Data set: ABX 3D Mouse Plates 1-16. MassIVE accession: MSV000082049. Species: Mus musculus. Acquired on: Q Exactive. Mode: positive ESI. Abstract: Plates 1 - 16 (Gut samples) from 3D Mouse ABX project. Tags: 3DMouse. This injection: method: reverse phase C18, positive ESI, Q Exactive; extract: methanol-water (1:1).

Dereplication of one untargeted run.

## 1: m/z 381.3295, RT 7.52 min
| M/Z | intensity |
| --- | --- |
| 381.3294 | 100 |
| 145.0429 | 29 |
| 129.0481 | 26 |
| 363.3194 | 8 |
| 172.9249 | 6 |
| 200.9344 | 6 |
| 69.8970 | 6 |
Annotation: No annotation.

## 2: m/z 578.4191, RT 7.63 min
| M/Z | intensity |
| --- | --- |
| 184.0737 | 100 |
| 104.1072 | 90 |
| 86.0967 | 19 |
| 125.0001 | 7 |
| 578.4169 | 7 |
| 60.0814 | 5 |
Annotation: LPC 22:1, C30H60NO7P, [M+H]+; lysophosphatidylcholine by its class-specific fragments. Double-bond position and branching are not determined.
Peak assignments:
  m/z 60.0814 C3H10N+
  m/z 86.0967 C5H12N+
  m/z 104.1072 C5H14NO+
  m/z 125.0001 C2H6O4P+
  m/z 184.0737 C5H15NO4P+
  m/z 578.4169 C30H61NO7P+ (precursor)

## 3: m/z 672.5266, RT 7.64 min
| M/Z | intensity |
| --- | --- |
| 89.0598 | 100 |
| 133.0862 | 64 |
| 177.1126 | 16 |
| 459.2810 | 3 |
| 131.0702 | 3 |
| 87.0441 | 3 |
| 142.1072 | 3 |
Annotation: Ion C34H74NO11+, likely [M+NH4]+ of C34H70O11; structure open. Class: Organooxygen compounds.
Peak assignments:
  m/z 89.0598 C4H9O2+
  m/z 133.0862 C6H13O3+
  m/z 177.1126 C8H17O4+
Structure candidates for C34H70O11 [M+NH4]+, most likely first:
  28% CCCCCCCCCCCCCCOCCOCCOCCOCCOCCOCCOCCOCCOCCOCCO
  5% CCCCCCCCCCCCC(C)OCCOCCOCCOCCOCCOCCOCCOCCOCCOCCO (in silico)
  67% something else

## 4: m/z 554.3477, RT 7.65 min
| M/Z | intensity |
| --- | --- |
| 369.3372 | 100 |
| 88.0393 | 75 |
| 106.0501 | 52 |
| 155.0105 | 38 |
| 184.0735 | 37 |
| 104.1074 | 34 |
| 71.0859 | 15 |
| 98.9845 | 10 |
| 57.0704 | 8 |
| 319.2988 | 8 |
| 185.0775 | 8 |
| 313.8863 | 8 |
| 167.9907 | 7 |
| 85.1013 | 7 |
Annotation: [M+H]+ of LPS 20:0, C26H52NO9P.
Peak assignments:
  m/z 57.0704 C4H9+
  m/z 71.0859 C5H11+
  m/z 85.1013 C6H13+
  m/z 88.0393 C3H6NO2+
  m/z 98.9845 H4O4P+
  m/z 104.1074 C5H14NO+
  m/z 106.0501 C3H8NO3+
  m/z 155.0105 C3H8O5P+
  m/z 184.0735 C5H15NO4P+
  m/z 319.2988 C22H39O+
  m/z 369.3372 C23H45O3+

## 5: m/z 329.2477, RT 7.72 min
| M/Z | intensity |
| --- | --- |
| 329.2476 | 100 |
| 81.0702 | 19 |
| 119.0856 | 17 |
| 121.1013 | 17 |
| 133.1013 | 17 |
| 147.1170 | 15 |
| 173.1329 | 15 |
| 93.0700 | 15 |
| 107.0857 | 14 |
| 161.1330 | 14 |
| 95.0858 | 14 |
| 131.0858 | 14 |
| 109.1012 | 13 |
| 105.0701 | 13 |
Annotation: The ion is C22H33O2+.
Peak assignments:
  m/z 81.0702 C6H9+
  m/z 93.0700 C7H9+
  m/z 95.0858 C7H11+
  m/z 105.0701 C8H9+
  m/z 107.0857 C8H11+
  m/z 109.1012 C8H13+
  m/z 119.0856 C9H11+
  m/z 121.1013 C9H13+
  m/z 131.0858 C10H11+
  m/z 133.1013 C10H13+
  m/z 147.1170 C11H15+
  m/z 161.1330 C12H17+
  m/z 173.1329 C13H17+
  m/z 329.2476 C22H33O2+ (precursor)

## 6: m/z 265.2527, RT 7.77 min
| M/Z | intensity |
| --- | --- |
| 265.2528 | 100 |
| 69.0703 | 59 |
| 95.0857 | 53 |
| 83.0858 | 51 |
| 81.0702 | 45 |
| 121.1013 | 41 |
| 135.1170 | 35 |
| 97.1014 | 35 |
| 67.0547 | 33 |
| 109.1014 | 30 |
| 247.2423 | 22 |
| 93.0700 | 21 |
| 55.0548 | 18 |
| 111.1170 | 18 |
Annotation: The ion is C18H33O+.
Peak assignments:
  m/z 55.0548 C4H7+
  m/z 67.0547 C5H7+
  m/z 69.0703 C5H9+
  m/z 81.0702 C6H9+
  m/z 83.0858 C6H11+
  m/z 93.0700 C7H9+
  m/z 95.0857 C7H11+
  m/z 97.1014 C7H13+
  m/z 109.1014 C8H13+
  m/z 111.1170 C8H15+
  m/z 121.1013 C9H13+
  m/z 135.1170 C10H15+
  m/z 247.2423 C18H31+
  m/z 265.2528 C18H33O+ (precursor)

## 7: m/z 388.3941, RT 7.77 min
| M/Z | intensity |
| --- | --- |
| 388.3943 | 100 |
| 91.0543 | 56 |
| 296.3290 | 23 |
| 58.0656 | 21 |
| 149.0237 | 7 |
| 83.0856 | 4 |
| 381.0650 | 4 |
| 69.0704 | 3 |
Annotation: [M]+ of C27H50N: N-Benzyldimethylstearyl ammonium, CCCCCCCCCCCCCCCCCC[N+](C)(C)Cc1ccccc1, or an isomer much like it.
Peak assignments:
  m/z 58.0656 C3H8N+
  m/z 69.0704 C5H9+
  m/z 83.0856 C6H11+
  m/z 91.0543 C7H7+
  m/z 388.3943 C27H50N+ (precursor)
Structure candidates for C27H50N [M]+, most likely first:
  96% N-Benzyldimethylstearyl ammonium, CCCCCCCCCCCCCCCCCC[N+](C)(C)Cc1ccccc1
  4% something else

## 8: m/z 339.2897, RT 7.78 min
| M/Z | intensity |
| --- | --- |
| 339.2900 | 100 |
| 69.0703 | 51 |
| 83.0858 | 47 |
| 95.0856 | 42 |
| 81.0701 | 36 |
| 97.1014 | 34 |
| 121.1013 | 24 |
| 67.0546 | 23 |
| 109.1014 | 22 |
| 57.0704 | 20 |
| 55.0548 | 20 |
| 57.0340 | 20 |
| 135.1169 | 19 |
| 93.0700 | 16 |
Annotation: The ion is C21H39O3+. Class: Glycerolipids.
Peak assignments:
  m/z 55.0548 C4H7+
  m/z 57.0340 C3H5O+
  m/z 57.0704 C4H9+
  m/z 67.0546 C5H7+
  m/z 69.0703 C5H9+
  m/z 81.0701 C6H9+
  m/z 83.0858 C6H11+
  m/z 93.0700 C7H9+
  m/z 95.0856 C7H11+
  m/z 97.1014 C7H13+
  m/z 109.1014 C8H13+
  m/z 121.1013 C9H13+
  m/z 135.1169 C10H15+
  m/z 339.2900 C21H39O3+ (precursor)

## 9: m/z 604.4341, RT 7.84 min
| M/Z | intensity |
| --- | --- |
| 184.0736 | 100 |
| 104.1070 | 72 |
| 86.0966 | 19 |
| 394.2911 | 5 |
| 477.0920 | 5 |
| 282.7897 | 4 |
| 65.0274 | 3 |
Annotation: Level 3: LPC 24:2 | C32H62NO7P | [M+H]+.
Peak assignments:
  m/z 86.0966 C5H12N+
  m/z 104.1070 C5H14NO+
  m/z 184.0736 C5H15NO4P+

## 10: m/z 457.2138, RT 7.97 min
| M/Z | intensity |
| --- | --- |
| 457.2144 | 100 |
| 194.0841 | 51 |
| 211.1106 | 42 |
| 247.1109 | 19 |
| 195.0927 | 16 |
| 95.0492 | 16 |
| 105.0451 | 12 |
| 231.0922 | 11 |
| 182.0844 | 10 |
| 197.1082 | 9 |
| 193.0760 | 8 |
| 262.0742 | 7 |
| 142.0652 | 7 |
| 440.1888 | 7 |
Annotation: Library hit: Sudan Black B; C29H24N6; [M+H]+; c1ccc2c(N=Nc3ccc(N=Nc4ccccc4)c4ccccc34)ccc3c2c1NC(C)(C)N3.
Peak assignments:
  m/z 105.0451 C6H5N2+ from *N=Nc1ccccc1
  m/z 142.0652 C10H8N+
  m/z 182.0844 C12H10N2+•
  m/z 193.0760 C13H9N2+
  m/z 194.0841 C13H10N2+•
  m/z 195.0927 C13H11N2+
  m/z 197.1082 C13H13N2+ from *c1ccc2c3c(cccc13)NC(C)(C)N2
  m/z 211.1106 C13H13N3+•
  m/z 231.0922 C16H11N2+ from *c1ccc(N=Nc2ccccc2)c2ccccc12
  m/z 247.1109 C16H13N3+•
  m/z 440.1888 C29H22N5+
  m/z 457.2144 C29H25N6+ (precursor)

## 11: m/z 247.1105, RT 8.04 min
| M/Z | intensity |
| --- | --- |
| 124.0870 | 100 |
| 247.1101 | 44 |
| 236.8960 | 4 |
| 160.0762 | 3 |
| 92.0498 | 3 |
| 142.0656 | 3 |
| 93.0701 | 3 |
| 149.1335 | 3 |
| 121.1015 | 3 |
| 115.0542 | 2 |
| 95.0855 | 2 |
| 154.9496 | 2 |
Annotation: Not annotated.

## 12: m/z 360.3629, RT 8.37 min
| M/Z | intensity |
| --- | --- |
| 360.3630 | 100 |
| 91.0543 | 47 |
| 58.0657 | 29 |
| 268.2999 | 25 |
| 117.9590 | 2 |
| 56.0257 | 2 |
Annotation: [M]+ of C25H46N: Cetalkonium, CCCCCCCCCCCCCCCC[N+](C)(C)Cc1ccccc1, or an isomer much like it.
Peak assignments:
  m/z 58.0657 C3H8N+
  m/z 91.0543 C7H7+
  m/z 268.2999 C18H38N+
  m/z 360.3630 C25H46N+ (precursor)
Structure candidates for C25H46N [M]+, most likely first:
  97% Cetalkonium, CCCCCCCCCCCCCCCC[N+](C)(C)Cc1ccccc1
  3% something else

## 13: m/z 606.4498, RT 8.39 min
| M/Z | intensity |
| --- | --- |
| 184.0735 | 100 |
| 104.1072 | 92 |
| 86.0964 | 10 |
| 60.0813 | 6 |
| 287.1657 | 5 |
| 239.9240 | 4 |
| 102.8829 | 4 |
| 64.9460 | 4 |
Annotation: [M+H]+ of LPC 24:1, C32H64NO7P (rule-based lipid annotation).
Peak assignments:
  m/z 60.0813 C3H10N+
  m/z 86.0964 C5H12N+
  m/z 104.1072 C5H14NO+
  m/z 184.0735 C5H15NO4P+
  m/z 287.1657 C18H23O3+

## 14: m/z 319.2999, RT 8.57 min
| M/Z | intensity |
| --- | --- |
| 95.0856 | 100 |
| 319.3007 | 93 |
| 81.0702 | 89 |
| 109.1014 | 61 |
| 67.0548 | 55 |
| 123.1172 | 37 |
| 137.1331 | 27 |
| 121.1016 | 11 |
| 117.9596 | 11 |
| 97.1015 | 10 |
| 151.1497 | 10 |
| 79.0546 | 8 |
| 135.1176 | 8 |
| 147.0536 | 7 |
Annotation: The ion is C22H39O+. Class: Fatty Acyls.
Peak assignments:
  m/z 67.0548 C5H7+
  m/z 79.0546 C6H7+
  m/z 81.0702 C6H9+
  m/z 95.0856 C7H11+
  m/z 97.1015 C7H13+
  m/z 109.1014 C8H13+
  m/z 121.1016 C9H13+
  m/z 123.1172 C9H15+
  m/z 135.1176 C10H15+
  m/z 137.1331 C10H17+
  m/z 319.3007 C22H39O+ (precursor)

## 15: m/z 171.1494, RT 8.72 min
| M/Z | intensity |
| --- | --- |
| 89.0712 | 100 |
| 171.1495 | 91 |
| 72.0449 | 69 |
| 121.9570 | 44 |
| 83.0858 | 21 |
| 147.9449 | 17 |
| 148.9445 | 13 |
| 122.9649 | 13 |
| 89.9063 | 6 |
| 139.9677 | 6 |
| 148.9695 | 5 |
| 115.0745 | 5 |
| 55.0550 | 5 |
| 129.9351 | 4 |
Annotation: Ion C9H19N2O+, likely [M+H]+ of C9H18N2O; structure open.
Peak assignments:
  m/z 55.0550 C4H7+
  m/z 72.0449 C3H6NO+
  m/z 83.0858 C6H11+
  m/z 89.0712 C3H9N2O+
  m/z 171.1495 C9H19N2O+ (precursor)
Structure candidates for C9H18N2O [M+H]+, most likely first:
  49% 3-Cyclohexyl-1,1-dimethylurea, CN(C)C(=O)NC1CCCCC1
  51% something else

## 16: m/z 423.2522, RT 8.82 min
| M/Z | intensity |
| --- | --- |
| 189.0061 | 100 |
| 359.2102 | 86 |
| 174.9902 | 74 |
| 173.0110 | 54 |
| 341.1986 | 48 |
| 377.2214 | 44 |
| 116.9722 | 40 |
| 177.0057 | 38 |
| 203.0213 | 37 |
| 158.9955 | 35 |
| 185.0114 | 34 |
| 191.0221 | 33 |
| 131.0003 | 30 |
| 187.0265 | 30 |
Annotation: Not annotated.

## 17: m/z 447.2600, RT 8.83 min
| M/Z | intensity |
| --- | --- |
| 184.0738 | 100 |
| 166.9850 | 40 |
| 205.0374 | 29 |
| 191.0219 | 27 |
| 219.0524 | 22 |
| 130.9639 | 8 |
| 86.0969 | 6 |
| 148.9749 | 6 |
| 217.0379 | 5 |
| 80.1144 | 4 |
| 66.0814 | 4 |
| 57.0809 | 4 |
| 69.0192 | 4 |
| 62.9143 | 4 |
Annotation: No annotation.

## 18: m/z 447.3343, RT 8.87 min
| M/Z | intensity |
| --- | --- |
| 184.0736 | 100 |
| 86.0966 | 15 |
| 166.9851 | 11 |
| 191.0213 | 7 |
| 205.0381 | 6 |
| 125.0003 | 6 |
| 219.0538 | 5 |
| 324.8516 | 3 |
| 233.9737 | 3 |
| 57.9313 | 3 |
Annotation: Unknown.

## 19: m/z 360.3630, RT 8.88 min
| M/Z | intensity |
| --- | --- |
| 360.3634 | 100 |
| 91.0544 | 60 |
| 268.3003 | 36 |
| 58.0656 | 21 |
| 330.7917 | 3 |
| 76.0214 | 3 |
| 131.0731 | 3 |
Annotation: The ion is C25H46N+.
Peak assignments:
  m/z 58.0656 C3H8N+
  m/z 91.0544 C7H7+
  m/z 268.3003 C18H38N+
  m/z 360.3634 C25H46N+ (precursor)

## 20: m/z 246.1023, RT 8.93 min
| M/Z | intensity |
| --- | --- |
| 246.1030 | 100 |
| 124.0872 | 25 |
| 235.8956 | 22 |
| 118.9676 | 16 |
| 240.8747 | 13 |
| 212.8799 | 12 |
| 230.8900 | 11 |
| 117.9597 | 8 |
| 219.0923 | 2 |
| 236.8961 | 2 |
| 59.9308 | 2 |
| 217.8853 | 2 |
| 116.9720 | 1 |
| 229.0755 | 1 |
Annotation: Not annotated.

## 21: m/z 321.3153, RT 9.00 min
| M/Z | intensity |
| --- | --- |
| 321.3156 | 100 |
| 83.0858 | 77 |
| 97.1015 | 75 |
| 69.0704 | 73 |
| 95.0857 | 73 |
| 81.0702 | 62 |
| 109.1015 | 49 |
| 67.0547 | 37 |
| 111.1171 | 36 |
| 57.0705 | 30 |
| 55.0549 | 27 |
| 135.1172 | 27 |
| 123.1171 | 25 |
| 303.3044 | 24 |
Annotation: The ion is C22H41O+. Class: Fatty Acyls.
Peak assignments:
  m/z 55.0549 C4H7+
  m/z 57.0705 C4H9+
  m/z 67.0547 C5H7+
  m/z 69.0704 C5H9+
  m/z 81.0702 C6H9+
  m/z 83.0858 C6H11+
  m/z 95.0857 C7H11+
  m/z 97.1015 C7H13+
  m/z 109.1015 C8H13+
  m/z 111.1171 C8H15+
  m/z 123.1171 C9H15+
  m/z 135.1172 C10H15+
  m/z 303.3044 C22H39+
  m/z 321.3156 C22H41O+ (precursor)

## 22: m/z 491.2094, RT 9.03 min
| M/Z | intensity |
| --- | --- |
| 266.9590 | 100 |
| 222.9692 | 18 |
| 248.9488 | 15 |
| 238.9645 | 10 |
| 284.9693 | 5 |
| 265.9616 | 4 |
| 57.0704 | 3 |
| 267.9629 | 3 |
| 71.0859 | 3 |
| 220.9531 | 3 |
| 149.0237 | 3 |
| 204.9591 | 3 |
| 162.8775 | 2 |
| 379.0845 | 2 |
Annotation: No confident match or formula.

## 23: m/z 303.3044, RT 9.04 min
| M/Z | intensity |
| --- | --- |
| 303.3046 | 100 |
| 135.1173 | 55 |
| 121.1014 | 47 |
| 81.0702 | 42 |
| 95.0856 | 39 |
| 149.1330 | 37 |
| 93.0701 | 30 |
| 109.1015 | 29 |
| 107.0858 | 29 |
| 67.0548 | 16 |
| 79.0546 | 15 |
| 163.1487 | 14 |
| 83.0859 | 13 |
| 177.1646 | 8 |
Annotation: The ion is C22H39+. Possibly formed in the source.
Peak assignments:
  m/z 67.0548 C5H7+
  m/z 79.0546 C6H7+
  m/z 81.0702 C6H9+
  m/z 83.0859 C6H11+
  m/z 93.0701 C7H9+
  m/z 95.0856 C7H11+
  m/z 107.0858 C8H11+
  m/z 109.1015 C8H13+
  m/z 121.1014 C9H13+
  m/z 135.1173 C10H15+
  m/z 149.1330 C11H17+
  m/z 163.1487 C12H19+
  m/z 177.1646 C13H21+
  m/z 303.3046 C22H39+ (precursor)

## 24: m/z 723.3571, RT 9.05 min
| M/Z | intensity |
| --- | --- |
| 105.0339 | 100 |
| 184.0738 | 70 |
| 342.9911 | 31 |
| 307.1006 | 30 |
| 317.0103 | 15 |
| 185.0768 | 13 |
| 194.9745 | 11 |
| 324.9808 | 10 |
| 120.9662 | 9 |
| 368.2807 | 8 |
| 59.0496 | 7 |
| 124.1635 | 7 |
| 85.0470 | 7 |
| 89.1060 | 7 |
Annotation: No annotation.

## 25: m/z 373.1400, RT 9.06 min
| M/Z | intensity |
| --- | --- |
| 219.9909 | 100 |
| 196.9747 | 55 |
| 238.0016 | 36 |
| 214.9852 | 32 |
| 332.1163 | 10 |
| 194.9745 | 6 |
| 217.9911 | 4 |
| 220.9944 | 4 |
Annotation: Not annotated.

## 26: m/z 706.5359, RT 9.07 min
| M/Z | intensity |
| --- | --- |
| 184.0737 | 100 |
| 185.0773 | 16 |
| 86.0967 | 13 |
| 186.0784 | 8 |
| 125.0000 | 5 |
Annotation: PC 30:0, C38H76NO8P, [M+H]+; phosphatidylcholine by its class-specific fragments. Sum composition; the individual chains are not resolved.
Peak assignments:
  m/z 86.0967 C5H12N+
  m/z 125.0000 C2H6O4P+
  m/z 184.0737 C5H15NO4P+

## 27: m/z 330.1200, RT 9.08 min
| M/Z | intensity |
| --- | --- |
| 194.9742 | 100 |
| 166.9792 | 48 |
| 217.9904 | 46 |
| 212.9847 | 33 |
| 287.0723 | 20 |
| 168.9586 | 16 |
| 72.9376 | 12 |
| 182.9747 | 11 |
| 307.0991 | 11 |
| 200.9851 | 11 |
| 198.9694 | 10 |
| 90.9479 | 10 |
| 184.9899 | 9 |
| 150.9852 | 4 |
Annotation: Unknown.

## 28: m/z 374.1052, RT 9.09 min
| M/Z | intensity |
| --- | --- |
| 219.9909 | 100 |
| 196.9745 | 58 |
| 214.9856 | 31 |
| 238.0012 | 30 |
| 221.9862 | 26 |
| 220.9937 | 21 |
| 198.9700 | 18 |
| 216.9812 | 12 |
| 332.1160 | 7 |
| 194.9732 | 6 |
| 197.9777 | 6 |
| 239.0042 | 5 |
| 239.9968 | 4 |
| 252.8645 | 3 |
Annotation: Unknown.

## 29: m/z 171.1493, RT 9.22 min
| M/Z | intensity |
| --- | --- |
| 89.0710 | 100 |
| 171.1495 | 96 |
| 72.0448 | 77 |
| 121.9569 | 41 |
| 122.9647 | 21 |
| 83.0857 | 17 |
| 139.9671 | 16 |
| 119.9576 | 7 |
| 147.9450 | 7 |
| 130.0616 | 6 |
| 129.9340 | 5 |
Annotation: Ion C9H19N2O+, likely [M+H]+ of C9H18N2O; structure open.
Peak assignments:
  m/z 72.0448 C3H6NO+
  m/z 83.0857 C6H11+
  m/z 89.0710 C3H9N2O+
  m/z 171.1495 C9H19N2O+ (precursor)
Structure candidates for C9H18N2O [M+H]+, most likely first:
  49% 3-Cyclohexyl-1,1-dimethylurea, CN(C)C(=O)NC1CCCCC1
  51% something else

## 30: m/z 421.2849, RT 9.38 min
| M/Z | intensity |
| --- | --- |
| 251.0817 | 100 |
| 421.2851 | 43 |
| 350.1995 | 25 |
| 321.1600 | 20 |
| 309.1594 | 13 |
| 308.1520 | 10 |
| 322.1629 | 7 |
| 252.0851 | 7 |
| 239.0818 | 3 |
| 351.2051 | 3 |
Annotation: Ion C27H37N2O2+, likely [M+H]+ of C27H36N2O2; structure open. Class: Anthracenes.
Peak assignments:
  m/z 251.0817 C15H11N2O2+
  m/z 308.1520 C19H20N2O2+•
  m/z 309.1594 C19H21N2O2+
  m/z 321.1600 C20H21N2O2+
  m/z 350.1995 C22H26N2O2+•
  m/z 421.2851 C27H37N2O2+ (precursor)
Structure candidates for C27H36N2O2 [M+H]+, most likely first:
  10% 1-(2-ethylhexylamino)-4-(pentylamino)anthracene-9,10-dione, CCCCCNc1ccc(NCC(CC)CCCC)c2c1C(=O)c1ccccc1C2=O
  9% CCCCCCCCNc1ccc(NCCCCC)c2c1C(=O)c1ccccc1C2=O (in silico)
  9% CCCCC(CC)CNc1ccc(NCCC(C)C)c2c1C(=O)c1ccccc1C2=O
  72% something else
